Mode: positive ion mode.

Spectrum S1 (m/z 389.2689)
83.0493(100) C5H7O+
93.0699(10) C7H9+
95.0854(12) C7H11+
107.0855(13) C8H11+
119.0856(7) C9H11+
121.1011(10) C9H13+
135.0802(17) C9H11O+
135.1168(9) C10H15+
137.0963(16) C9H13O+
147.1167(9) C11H15+
149.0961(9) C10H13O+
159.1168(18) C12H15+
161.0963(42) C11H13O+
161.1323(18) C12H17+
173.1325(8) C13H17+
175.1119(11) C12H15O+
177.1274(19) C12H17O+
179.1068(8) C11H15O2+
179.1430(41) C12H19O+
199.1484(8) C15H19+
201.1272(9) C14H17O+
217.1579(10) C15H21O+
219.1382(60) C14H19O2+
237.1486(42) C14H21O3+
335.2372(9) C24H31O+ (3 H2O lost)
353.2462(13) C24H33O2+ (2 H2O lost)
371.2589(16) C24H35O3+ (H2O lost)
389.2691(11) C24H37O4+ (precursor)
Interpretation: The ion is C24H37O4+. RT = 164 s

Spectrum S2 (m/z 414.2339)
85.0285(100) C4H5O2+
91.0390(6) C3H7O3+
97.0284(65) C5H5O2+
99.0440(5) C5H7O2+
109.0285(10) C6H5O2+
115.0390(36) C5H7O3+
127.0389(50) C6H7O3+
133.0495(35) C5H9O4+
145.0495(83) C6H9O4+
163.0602(18) C6H11O5+
223.0601(6) C11H11O5+
241.0706(9)
259.0811(9)
Interpretation: Likely formula C17H32O10 ([M+NH4]+, ion C17H36NO10+). Class: Fatty Acyls. RT = 147 s.
Possible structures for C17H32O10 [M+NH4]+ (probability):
- hexyl 6-O-pentopyranosylhexopyranoside, CCCCCCOC1OC(COC2OCC(O)C(O)C2O)C(O)C(O)C1O 0.42
- 1-Hexanol arabinosylglucoside, CCCCCCOC1OC(COC2OC(CO)C(O)C2O)C(O)C(O)C1O 0.09
- something else 0.49

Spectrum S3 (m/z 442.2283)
85.0286(18) C4H5O2+
97.0286(6) C5H5O2+
101.0962(36) C6H13O+
102.0914(6)
105.0185(12) C3H5O4+
117.0909(25) C6H13O2+
120.0803(5)
127.0388(14) C6H7O3+
145.0496(4) C6H9O4+
159.1380(6) C9H19O2+
177.1485(100) C9H21O3+
Interpretation: The ion is C18H36NO11+. RT = 163 s

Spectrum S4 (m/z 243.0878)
172.0869(16) C10H10N3+ (C2HNO2 lost)
174.1023(1)
190.0970(1)
198.0659(2) C11H8N3O+ (CH3NO lost)
200.0817(3) C11H10N3O+ (HNCO lost)
216.0770(15) C11H10N3O2+ (HCN lost)
218.0931(1)
243.0876(100) C12H11N4O2+ (precursor)
Interpretation: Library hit: lumichrome; C12H10N4O2; [M+H]+; Cc1cc2nc3[nH]c(=O)[nH]c(=O)c3nc2cc1C. Isomers are not excluded. (Organoheterocyclic compounds / Pteridines and derivatives). RT = 162 s

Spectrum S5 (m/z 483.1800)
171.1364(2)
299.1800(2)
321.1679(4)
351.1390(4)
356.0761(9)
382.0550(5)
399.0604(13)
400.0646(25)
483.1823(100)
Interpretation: No confident match or formula. RT = 151 s

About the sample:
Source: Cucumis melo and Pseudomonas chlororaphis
Acquired on: Q Exactive
Preparation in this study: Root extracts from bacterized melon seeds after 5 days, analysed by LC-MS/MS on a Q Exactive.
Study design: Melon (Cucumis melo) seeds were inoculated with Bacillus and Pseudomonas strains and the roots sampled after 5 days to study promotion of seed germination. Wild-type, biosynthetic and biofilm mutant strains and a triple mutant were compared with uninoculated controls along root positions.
Run details: strain: 3610; material: seed root; setting: root position: inicio; time: 5 days
Title: Bacterized roots 3
